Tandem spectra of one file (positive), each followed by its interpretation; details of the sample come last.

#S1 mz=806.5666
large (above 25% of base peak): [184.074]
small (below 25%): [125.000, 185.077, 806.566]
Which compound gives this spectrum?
C46H81NO8P+; most likely C46H80NO8P as [M+H]+. No structure assigned. Class: Glycerophospholipids. It comes off at 2.7 min. Energy setting: 15.
Peak formulas, by exact mass: 806.566 = C46H81NO8P+ precursor; 184.074 = C5H15NO4P+; 125.000 = C2H6O4P+

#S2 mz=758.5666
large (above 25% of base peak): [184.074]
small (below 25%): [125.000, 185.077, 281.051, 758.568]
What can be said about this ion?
[M+H]+ of PC 34:2, C42H80NO8P (rule-based lipid annotation). Sum composition; the individual chains are not resolved. It comes off at 2.8 min. Energy setting: 15.
Peak formulas, by exact mass: 758.568 = C42H81NO8P+ precursor; 184.074 = C5H15NO4P+; 125.000 = C2H6O4P+

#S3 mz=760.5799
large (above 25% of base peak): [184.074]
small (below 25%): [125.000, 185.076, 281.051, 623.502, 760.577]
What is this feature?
PC 34:1, C42H82NO8P, [M+H]+; phosphatidylcholine by its class-specific fragments. Sum composition; the individual chains are not resolved. It comes off at 2.8 min. Energy setting: 15.
Peak formulas, by exact mass: 184.074 = C5H15NO4P+; 125.000 = C2H6O4P+

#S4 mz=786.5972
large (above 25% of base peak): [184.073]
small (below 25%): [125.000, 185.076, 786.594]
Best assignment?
PC 36:2, C44H84NO8P, [M+H]+; phosphatidylcholine by its class-specific fragments. It comes off at 2.9 min. Energy setting: 15.
Peak formulas, by exact mass: 786.594 = C44H85NO8P+ precursor; 184.073 = C5H15NO4P+; 125.000 = C2H6O4P+

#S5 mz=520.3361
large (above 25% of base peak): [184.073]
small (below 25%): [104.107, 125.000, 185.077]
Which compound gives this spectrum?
Level 3: LPC 18:2 | C26H50NO7P | [M+H]+. It comes off at 2.9 min. Energy setting: 15.
Peak formulas, by exact mass: 184.073 = C5H15NO4P+; 125.000 = C2H6O4P+

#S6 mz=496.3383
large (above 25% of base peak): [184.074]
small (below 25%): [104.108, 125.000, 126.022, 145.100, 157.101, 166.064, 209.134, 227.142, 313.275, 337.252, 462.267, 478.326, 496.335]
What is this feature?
LPC 16:0, C24H50NO7P, [M+H]+; lysophosphatidylcholine by its class-specific fragments. It comes off at 3.0 min. Energy setting: 15.
Peak formulas, by exact mass: 496.335 = C24H51NO7P+ precursor; 337.252 = C17H38O4P+; 313.275 = C19H37O3+; 227.142 = C9H24O4P+; 184.074 = C5H15NO4P+; 166.064 = C5H13NO3P+; 157.101 = C12H13+; 125.000 = C2H6O4P+; 104.108 = C5H14NO+

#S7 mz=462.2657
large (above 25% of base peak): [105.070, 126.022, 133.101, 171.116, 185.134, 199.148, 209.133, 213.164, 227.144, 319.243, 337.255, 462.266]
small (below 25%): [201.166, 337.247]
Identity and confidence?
Tentative composition C26H40NO4S+. It comes off at 3.0 min. Energy setting: 15.
Peak formulas, by exact mass: 462.266 = C26H40NO4S+ precursor; 319.243 = C24H31+; 227.144 = C16H19O+; 213.164 = C16H21+; 209.133 = C16H17+; 199.148 = C15H19+; 171.116 = C13H15+; 133.101 = C10H13+; 126.022 = C2H8NO3S+; 105.070 = C8H9+

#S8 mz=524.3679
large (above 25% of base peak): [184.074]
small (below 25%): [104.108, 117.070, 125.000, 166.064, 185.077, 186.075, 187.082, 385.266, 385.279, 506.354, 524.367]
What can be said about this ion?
Lipid: LPC 18:0 (C26H54NO7P, [M+H]+). It comes off at 3.0 min. Energy setting: 15.
Peak formulas, by exact mass: 524.367 = C26H55NO7P+ precursor; 184.074 = C5H15NO4P+; 125.000 = C2H6O4P+; 104.108 = C5H14NO+

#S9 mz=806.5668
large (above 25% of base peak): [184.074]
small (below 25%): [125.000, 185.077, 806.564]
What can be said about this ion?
C46H81NO8P+; most likely C46H80NO8P as [M+H]+. No structure assigned. Class: Glycerophospholipids. It comes off at 3.0 min. Energy setting: 15.
Peak formulas, by exact mass: 806.564 = C46H81NO8P+ precursor; 184.074 = C5H15NO4P+; 125.000 = C2H6O4P+

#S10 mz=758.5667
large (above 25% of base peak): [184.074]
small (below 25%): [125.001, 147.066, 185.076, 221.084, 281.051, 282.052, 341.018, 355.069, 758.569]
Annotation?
PC 34:2, C42H80NO8P, [M+H]+; phosphatidylcholine by its class-specific fragments. Sum composition; the individual chains are not resolved. It comes off at 3.1 min. Energy setting: 15.
Peak formulas, by exact mass: 758.569 = C42H81NO8P+ precursor; 184.074 = C5H15NO4P+; 125.001 = C2H6O4P+

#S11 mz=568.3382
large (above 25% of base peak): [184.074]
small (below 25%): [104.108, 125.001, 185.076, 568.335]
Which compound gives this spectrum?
lysophosphatidylcholine; LPC 22:6; C30H50NO7P; [M+H]+. It comes off at 3.1 min. Energy setting: 15.
Peak formulas, by exact mass: 568.335 = C30H51NO7P+ precursor; 184.074 = C5H15NO4P+; 125.001 = C2H6O4P+; 104.108 = C5H14NO+

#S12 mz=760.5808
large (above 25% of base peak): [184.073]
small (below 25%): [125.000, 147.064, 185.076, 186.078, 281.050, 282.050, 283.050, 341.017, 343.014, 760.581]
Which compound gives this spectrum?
PC 34:1, C42H82NO8P, [M+H]+; phosphatidylcholine by its class-specific fragments. Sum composition; the individual chains are not resolved. It comes off at 3.1 min. Energy setting: 15.
Peak formulas, by exact mass: 760.581 = C42H83NO8P+ precursor; 184.073 = C5H15NO4P+; 125.000 = C2H6O4P+

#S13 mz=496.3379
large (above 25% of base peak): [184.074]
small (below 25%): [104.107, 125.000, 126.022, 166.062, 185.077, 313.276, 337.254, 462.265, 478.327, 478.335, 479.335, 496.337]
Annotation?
[M+H]+ of LPC 16:0, C24H50NO7P (rule-based lipid annotation). Branching and the place of the chain on the backbone are not determined. It comes off at 3.2 min. Energy setting: 15.
Peak formulas, by exact mass: 496.337 = C24H51NO7P+ precursor; 184.074 = C5H15NO4P+; 125.000 = C2H6O4P+; 104.107 = C5H14NO+

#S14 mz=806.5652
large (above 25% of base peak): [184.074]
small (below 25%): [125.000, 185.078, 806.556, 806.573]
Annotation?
Level 3: PC 38:6 | C46H80NO8P | [M+H]+. Sum composition; the individual chains are not resolved. It comes off at 3.3 min. Energy setting: 15.
Peak formulas, by exact mass: 806.573 = C46H81NO8P+ precursor; 184.074 = C5H15NO4P+

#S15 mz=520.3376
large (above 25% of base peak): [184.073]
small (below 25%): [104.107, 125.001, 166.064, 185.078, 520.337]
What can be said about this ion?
Lipid: LPC 18:2 (C26H50NO7P, [M+H]+). Double-bond position and branching are not determined. It comes off at 3.5 min. Energy setting: 15.
Peak formulas, by exact mass: 520.337 = C26H51NO7P+ precursor; 184.073 = C5H15NO4P+; 125.001 = C2H6O4P+; 104.107 = C5H14NO+

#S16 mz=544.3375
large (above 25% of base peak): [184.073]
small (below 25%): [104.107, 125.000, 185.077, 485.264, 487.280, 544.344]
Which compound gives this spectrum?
[M+H]+ of LPC 20:4, C28H50NO7P. It comes off at 3.5 min. Energy setting: 15.
Peak formulas, by exact mass: 544.344 = C28H51NO7P+ precursor; 184.073 = C5H15NO4P+; 125.000 = C2H6O4P+; 104.107 = C5H14NO+

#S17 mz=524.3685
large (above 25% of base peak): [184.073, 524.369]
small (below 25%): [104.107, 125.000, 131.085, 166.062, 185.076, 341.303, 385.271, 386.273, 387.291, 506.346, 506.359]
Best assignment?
lysophosphatidylcholine; LPC 18:0; C26H54NO7P; [M+H]+. It comes off at 3.5 min. Energy setting: 15.
Peak formulas, by exact mass: 524.369 = C26H55NO7P+ precursor; 385.271 = C18H42O6P+; 184.073 = C5H15NO4P+; 166.062 = C5H13NO3P+; 125.000 = C2H6O4P+; 104.107 = C5H14NO+

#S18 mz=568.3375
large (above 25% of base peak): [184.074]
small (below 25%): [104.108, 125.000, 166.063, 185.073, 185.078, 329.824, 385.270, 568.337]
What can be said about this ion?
Level 3: LPC 22:6 | C30H50NO7P | [M+H]+. Double-bond position and branching are not determined. It comes off at 3.7 min. Energy setting: 15.
Peak formulas, by exact mass: 568.337 = C30H51NO7P+ precursor; 184.074 = C5H15NO4P+; 125.000 = C2H6O4P+

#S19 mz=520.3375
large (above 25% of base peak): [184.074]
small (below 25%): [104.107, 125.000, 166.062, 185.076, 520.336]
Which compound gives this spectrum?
Fragments are those of a lysophosphatidylcholine. Mass fits LPC 18:2, C26H50NO7P, as [M+H]+. It comes off at 3.7 min. Energy setting: 15.
Peak formulas, by exact mass: 520.336 = C26H51NO7P+ precursor; 184.074 = C5H15NO4P+; 125.000 = C2H6O4P+; 104.107 = C5H14NO+

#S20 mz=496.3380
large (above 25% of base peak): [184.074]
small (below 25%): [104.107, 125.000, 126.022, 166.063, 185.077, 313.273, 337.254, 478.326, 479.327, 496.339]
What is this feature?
Fragments are those of a lysophosphatidylcholine. Mass fits LPC 16:0, C24H50NO7P, as [M+H]+. It comes off at 3.8 min. Energy setting: 15.
Peak formulas, by exact mass: 496.339 = C24H51NO7P+ precursor; 313.273 = C19H37O3+; 184.074 = C5H15NO4P+; 166.063 = C5H13NO3P+; 125.000 = C2H6O4P+; 104.107 = C5H14NO+

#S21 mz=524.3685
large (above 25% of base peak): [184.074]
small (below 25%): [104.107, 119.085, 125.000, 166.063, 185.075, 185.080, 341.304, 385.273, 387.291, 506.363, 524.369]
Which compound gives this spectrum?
LPC 18:0, C26H54NO7P, [M+H]+; lysophosphatidylcholine by its class-specific fragments. Branching and the place of the chain on the backbone are not determined. It comes off at 3.8 min. Energy setting: 15.
Peak formulas, by exact mass: 524.369 = C26H55NO7P+ precursor; 506.363 = C26H53NO6P+; 385.273 = C18H42O6P+; 184.074 = C5H15NO4P+; 125.000 = C2H6O4P+; 104.107 = C5H14NO+

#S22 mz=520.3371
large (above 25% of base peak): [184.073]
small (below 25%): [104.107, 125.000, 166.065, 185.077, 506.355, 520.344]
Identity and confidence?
[M+H]+ of LPC 18:2, C26H50NO7P (rule-based lipid annotation). The chain is known only by its carbons and double bonds. It comes off at 4.0 min. Energy setting: 15.
Peak formulas, by exact mass: 520.344 = C26H51NO7P+ precursor; 184.073 = C5H15NO4P+; 125.000 = C2H6O4P+; 104.107 = C5H14NO+

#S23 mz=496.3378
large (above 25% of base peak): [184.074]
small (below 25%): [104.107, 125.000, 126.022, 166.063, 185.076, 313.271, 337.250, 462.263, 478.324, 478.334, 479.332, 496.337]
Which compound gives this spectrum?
lysophosphatidylcholine; LPC 16:0; C24H50NO7P; [M+H]+. The spectrum gives chain length, not branching or attachment site. It comes off at 4.1 min. Energy setting: 15.
Peak formulas, by exact mass: 496.337 = C24H51NO7P+ precursor; 184.074 = C5H15NO4P+; 125.000 = C2H6O4P+; 104.107 = C5H14NO+

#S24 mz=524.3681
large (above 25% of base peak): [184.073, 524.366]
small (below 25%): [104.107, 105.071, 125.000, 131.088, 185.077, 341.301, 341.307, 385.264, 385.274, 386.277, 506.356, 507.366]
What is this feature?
Lipid: LPC 18:0 (C26H54NO7P, [M+H]+). The spectrum gives chain length, not branching or attachment site. It comes off at 4.1 min. Energy setting: 15.
Peak formulas, by exact mass: 341.307 = C21H41O3+; 184.073 = C5H15NO4P+; 125.000 = C2H6O4P+; 104.107 = C5H14NO+

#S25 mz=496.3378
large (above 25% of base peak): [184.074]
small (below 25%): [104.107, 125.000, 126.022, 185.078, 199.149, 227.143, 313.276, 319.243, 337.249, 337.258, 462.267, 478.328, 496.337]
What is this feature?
Level 3: LPC 16:0 | C24H50NO7P | [M+H]+. Branching and the place of the chain on the backbone are not determined. It comes off at 4.3 min. Energy setting: 15.
Peak formulas, by exact mass: 496.337 = C24H51NO7P+ precursor; 227.143 = C16H19O+; 199.149 = C15H19+; 184.074 = C5H15NO4P+; 125.000 = C2H6O4P+; 104.107 = C5H14NO+

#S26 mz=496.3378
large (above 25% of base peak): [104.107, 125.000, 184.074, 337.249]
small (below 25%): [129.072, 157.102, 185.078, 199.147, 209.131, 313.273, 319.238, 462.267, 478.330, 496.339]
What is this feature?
Level 3: LPC 16:0 | C24H50NO7P | [M+H]+. It comes off at 4.6 min. Energy setting: 15.
Peak formulas, by exact mass: 496.339 = C24H51NO7P+ precursor; 478.330 = C24H49NO6P+; 313.273 = C19H37O3+; 209.131 = C9H22O3P+; 184.074 = C5H15NO4P+; 157.102 = C12H13+; 125.000 = C2H6O4P+; 104.107 = C5H14NO+

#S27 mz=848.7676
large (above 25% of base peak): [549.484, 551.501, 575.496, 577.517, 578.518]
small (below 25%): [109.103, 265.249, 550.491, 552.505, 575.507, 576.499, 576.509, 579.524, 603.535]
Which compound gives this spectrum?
[M+NH4]+ of TG 50:2, C53H98O6 (rule-based lipid annotation). Only the total of carbons and double bonds is known. It comes off at 16.4 min. Energy setting: 15.
Peak formulas, by exact mass: 603.535 = C39H71O4+

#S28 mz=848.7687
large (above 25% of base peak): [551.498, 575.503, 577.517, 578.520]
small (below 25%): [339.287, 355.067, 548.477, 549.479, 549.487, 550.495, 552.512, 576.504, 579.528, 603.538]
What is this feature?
Lipid: TG 50:2 (C53H98O6, [M+NH4]+). Sum composition; the individual chains are not resolved. It comes off at 17.2 min. Energy setting: 15.
Peak formulas, by exact mass: 603.538 = C39H71O4+; 575.503 = C37H67O4+; 549.487 = C35H65O4+

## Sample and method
MS platform: Waters SYNAPT G2-S
